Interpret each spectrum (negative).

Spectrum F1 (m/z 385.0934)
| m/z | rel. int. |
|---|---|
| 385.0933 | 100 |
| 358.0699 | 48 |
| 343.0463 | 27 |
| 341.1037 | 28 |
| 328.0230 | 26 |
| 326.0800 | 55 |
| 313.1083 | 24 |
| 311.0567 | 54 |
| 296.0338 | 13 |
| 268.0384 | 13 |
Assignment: The ion is C20H17O8-. CE 27.5.
Peaks: 385.0933 C20H17O8- precursor; 358.0699 C18H14O8-•; 343.0463 C17H11O8- loss of C3H6; 341.1037 C19H17O6- loss of CO2; 326.0800 C18H14O6-•; 313.1083 C18H17O5- loss of C2O3; 311.0567 C17H11O6- loss of C3H6O2; 268.0384 C15H8O5-•

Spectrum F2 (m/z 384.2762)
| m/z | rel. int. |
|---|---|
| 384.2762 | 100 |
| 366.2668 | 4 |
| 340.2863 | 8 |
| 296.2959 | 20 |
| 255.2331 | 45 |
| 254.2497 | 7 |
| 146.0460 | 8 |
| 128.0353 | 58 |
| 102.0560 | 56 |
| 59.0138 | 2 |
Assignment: The ion is C21H38NO5-. Class: Carboxylic acids and derivatives. CE 27.5.
Peaks: 384.2762 C21H38NO5- precursor; 366.2668 C21H36NO4- loss of H2O; 340.2863 C20H38NO3- loss of CO2; 296.2959 C19H38NO- loss of C2O4; 255.2331 C16H31O2- loss of C5H7NO3; 254.2497 C16H32NO- loss of C5H6O4; 146.0460 C5H8NO4-; 128.0353 C5H6NO3-; 102.0560 C4H8NO2-

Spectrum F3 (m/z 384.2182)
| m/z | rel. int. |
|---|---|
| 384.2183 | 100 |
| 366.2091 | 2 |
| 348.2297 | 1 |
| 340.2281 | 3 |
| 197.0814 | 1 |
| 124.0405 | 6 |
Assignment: Likely formula C23H31NO4 ([M-H]-, ion C23H30NO4-). CE 27.5.
Peaks: 384.2183 C23H30NO4- precursor; 366.2091 C23H28NO3- loss of H2O; 340.2281 C22H30NO2- loss of CO2; 197.0814 C10H13O4- loss of C13H17N; 124.0405 C6H6NO2-
Possible structures for C23H31NO4 [M-H]- (probability): Neopestalotin A, CC=CC1C(C)=CC2CC(C)(O)CCC2C1(C)C(=O)C1=C(O)C(=CC)NC1=O 0.37; something else 0.63

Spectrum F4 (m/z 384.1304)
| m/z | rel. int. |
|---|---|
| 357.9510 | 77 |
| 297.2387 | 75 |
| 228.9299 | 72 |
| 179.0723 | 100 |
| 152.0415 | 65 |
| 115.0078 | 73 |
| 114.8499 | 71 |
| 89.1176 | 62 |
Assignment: No confident match or formula. CE 27.5.

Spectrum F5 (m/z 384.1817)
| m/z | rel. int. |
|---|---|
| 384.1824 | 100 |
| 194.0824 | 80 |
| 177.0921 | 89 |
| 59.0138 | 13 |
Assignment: Likely formula C22H27NO5 ([M-H]-, ion C22H26NO5-). CE 27.5.
Peaks: 384.1824 C22H26NO5- precursor; 194.0824 C10H12NO3- loss of C12H14O2; 177.0921 C11H13O2-; 59.0138 C2H3O2-

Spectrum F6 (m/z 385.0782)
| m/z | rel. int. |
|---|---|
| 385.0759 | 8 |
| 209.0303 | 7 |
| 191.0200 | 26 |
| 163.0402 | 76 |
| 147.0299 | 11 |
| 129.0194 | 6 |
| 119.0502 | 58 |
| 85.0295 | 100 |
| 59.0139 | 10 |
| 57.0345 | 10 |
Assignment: Likely formula C16H18O11 ([M-H]-, ion C16H17O11-). CE 27.5.
Peaks: 385.0759 C16H17O11- precursor; 209.0303 C6H9O8- loss of C10H8O3; 191.0200 C6H7O7- loss of C10H10O4; 163.0402 C9H7O3-; 147.0299 C5H7O5-; 129.0194 C5H5O4-; 119.0502 C8H7O-; 85.0295 C4H5O2-; 59.0139 C2H3O2-; 57.0345 C3H5O-

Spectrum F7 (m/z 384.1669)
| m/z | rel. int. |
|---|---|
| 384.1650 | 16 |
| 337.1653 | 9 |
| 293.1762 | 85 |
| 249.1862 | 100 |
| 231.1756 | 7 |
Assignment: Best formula C18H27NO8 as [M-H]-; not identified further. CE 27.5.
Peaks: 384.1650 C18H26NO8- precursor; 293.1762 C17H25O4- loss of CHNO4; 249.1862 C16H25O2- loss of C2HNO6; 231.1756 C16H23O- loss of C2H3NO7

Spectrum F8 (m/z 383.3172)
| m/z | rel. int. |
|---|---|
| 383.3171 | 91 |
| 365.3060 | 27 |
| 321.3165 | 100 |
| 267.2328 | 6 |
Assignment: Likely formula C23H44O4 ([M-H]-, ion C23H43O4-). Class: Fatty Acyls. CE 27.5.
Peaks: 383.3171 C23H43O4- precursor; 365.3060 C23H41O3- loss of H2O; 321.3165 C22H41O- loss of CH2O3; 267.2328 C17H31O2- loss of C6H12O2

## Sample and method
Source given for the study: Coptis chinensis
Instrument: Q Exactive
Title: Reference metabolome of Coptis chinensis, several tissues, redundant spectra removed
